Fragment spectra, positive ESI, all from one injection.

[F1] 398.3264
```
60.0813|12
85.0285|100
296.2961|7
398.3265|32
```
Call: Composition C23H44NO4+; not identified further. Likely class: Fatty Acyls. RT 371 s.
Assigned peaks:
  398.3265 precursor
  296.2961 C19H38NO+ (C4H6O3 lost)
  85.0285 C4H5O2+
  60.0813 C3H10N+

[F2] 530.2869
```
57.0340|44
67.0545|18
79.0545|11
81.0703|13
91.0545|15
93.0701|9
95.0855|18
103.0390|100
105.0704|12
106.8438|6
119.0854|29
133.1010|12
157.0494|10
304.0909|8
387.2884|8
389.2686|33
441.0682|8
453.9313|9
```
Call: Composition C26H45NO8P+; not identified further. Likely class: Glycerophospholipids. RT 372 s.
Assigned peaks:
  389.2686 C24H37O4+ (C2H8NO4P lost)
  387.2884 C25H39O3+ (CH6NO5P lost)
  157.0494 C7H9O4+
  133.1010 C10H13+
  119.0854 C9H11+
  105.0704 C8H9+
  103.0390 C4H7O3+
  95.0855 C7H11+
  93.0701 C7H9+
  91.0545 C7H7+
  81.0703 C6H9+
  79.0545 C6H7+
  67.0545 C5H7+
  57.0340 C3H5O+

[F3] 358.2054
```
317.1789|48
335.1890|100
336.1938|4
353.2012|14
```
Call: No annotation. RT 379 s.

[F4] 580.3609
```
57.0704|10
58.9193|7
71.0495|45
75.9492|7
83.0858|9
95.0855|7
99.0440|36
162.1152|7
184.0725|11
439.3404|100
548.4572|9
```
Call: Composition C28H55NO9P+; not identified further. RT 430 s.
Assigned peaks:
  439.3404 C26H47O5+ (C2H8NO4P lost)
  184.0725 C5H15NO4P+
  99.0440 C5H7O2+
  95.0855 C7H11+
  83.0858 C6H11+
  71.0495 C4H7O+
  57.0704 C4H9+

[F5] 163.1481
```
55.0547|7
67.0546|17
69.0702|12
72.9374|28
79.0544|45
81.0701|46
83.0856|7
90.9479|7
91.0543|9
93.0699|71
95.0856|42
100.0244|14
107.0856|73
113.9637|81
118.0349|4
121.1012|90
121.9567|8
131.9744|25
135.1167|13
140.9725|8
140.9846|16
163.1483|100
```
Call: Composition C12H19+; not identified further. RT 437 s.
Assigned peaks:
  163.1483 precursor
  135.1167 C10H15+ (C2H4 lost)
  121.1012 C9H13+ (C3H6 lost)
  107.0856 C8H11+ (C4H8 lost)
  95.0856 C7H11+ (C5H8 lost)
  93.0699 C7H9+ (C5H10 lost)
  91.0543 C7H7+ (C5H12 lost)
  83.0856 C6H11+ (C6H8 lost)
  81.0701 C6H9+ (C6H10 lost)
  79.0544 C6H7+ (C6H12 lost)
  69.0702 C5H9+ (C7H10 lost)
  67.0546 C5H7+ (C7H12 lost)
  55.0547 C4H7+ (C8H12 lost)

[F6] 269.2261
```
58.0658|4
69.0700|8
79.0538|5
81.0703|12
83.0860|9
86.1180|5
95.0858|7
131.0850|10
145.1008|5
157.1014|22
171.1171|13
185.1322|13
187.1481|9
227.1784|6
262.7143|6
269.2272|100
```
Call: Composition C20H29+; not identified further. RT 442 s.
Chance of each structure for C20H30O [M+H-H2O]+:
  23% Dehydroabietinol, CC(C)c1ccc2c(c1)CCC1C(C)(CO)CCCC21C
  6% CC(C)c1ccc2c(c1)C(O)CC1C(C)(C)CCCC21C
  71% none of these
Assigned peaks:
  269.2272 precursor
  187.1481 C14H19+ (C6H10 lost)
  185.1322 C14H17+ (C6H12 lost)
  171.1171 C13H15+ (C7H14 lost)
  157.1014 C12H13+ (C8H16 lost)
  145.1008 C11H13+ (C9H16 lost)
  131.0850 C10H11+ (C10H18 lost)
  95.0858 C7H11+ (C13H18 lost)
  83.0860 C6H11+ (C14H18 lost)
  81.0703 C6H9+ (C14H20 lost)
  79.0538 C6H7+ (C14H22 lost)
  69.0700 C5H9+

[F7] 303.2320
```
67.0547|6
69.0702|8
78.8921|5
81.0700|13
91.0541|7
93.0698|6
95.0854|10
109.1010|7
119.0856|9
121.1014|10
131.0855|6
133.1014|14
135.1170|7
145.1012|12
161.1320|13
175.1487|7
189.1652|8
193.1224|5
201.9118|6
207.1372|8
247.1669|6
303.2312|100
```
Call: Composition C20H31O2+; not identified further. RT 446 s.
Assigned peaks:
  303.2312 precursor
  207.1372 C13H19O2+ (C7H12 lost)
  193.1224 C12H17O2+ (C8H14 lost)
  175.1487 C13H19+ (C7H12O2 lost)
  161.1320 C12H17+ (C8H14O2 lost)
  145.1012 C11H13+ (C9H18O2 lost)
  135.1170 C10H15+ (C10H16O2 lost)
  133.1014 C10H13+ (C10H18O2 lost)
  131.0855 C10H11+ (C10H20O2 lost)
  121.1014 C9H13+ (C11H18O2 lost)
  119.0856 C9H11+ (C11H20O2 lost)
  109.1010 C8H13+ (C12H18O2 lost)
  95.0854 C7H11+
  93.0698 C7H9+
  91.0541 C7H7+
  81.0700 C6H9+
  69.0702 C5H9+
  67.0547 C5H7+

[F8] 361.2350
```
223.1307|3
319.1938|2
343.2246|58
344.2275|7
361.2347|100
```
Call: C20H34NaO4+; most likely C20H34O4 as [M+Na]+. No structure assigned. RT 459 s.
Assigned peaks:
  361.2347 precursor
  343.2246 C20H32NaO3+ (H2O lost)
  223.1307 C11H20NaO3+ (C9H14O lost)

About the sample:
Organism: Mus musculus
Instrument: Q Exactive
Study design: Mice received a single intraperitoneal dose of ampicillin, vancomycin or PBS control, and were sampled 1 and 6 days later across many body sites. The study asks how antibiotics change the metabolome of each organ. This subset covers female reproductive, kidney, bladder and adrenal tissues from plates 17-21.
Material: adrenal gland
Extract: methanol-water (1:1)
Method: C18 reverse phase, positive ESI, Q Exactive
Sex: female
Dataset: ABX 3D Mouse Plates 17-21
